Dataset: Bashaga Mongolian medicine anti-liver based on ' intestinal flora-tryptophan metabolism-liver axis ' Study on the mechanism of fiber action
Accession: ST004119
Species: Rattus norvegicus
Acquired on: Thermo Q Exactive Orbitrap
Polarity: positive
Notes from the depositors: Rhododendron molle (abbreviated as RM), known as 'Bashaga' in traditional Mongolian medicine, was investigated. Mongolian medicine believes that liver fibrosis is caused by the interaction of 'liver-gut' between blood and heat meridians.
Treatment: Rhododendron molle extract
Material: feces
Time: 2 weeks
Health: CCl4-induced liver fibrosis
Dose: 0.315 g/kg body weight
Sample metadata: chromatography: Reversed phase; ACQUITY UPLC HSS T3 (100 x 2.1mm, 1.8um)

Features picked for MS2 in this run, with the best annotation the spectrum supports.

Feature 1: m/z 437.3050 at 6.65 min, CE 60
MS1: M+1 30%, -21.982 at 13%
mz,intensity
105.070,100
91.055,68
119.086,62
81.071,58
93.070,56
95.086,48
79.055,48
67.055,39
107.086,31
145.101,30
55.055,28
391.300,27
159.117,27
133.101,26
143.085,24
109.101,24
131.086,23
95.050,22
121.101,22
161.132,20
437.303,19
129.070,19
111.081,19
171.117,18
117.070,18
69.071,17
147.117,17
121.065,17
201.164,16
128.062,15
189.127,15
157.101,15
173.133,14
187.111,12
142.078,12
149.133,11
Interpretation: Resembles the [M+H-H2O]+ spectrum of enoxolone (CC1(C(=O)O)CCC2(C)CCC3(C)C(=CC(=O)C4C5(C)CCC(O)C(C)(C)C5CCC43C)C2C1, m/z 453.3363); the precursor differs by -CH4. Ion formula C29H41O3+. The scaffold is a hypothesis.

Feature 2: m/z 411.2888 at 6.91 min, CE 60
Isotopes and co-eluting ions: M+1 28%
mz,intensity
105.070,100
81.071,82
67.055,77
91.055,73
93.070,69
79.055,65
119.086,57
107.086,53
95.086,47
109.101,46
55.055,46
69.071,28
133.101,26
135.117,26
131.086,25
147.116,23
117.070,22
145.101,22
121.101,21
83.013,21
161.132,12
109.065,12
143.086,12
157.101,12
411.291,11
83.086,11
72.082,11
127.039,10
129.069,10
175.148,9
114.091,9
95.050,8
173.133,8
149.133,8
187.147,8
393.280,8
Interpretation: The ion is C27H39O3+.

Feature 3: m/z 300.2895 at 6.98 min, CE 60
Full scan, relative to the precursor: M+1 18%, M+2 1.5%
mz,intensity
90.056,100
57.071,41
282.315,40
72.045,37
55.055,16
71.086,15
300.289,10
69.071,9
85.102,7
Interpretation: The ion is C18H38NO2+.
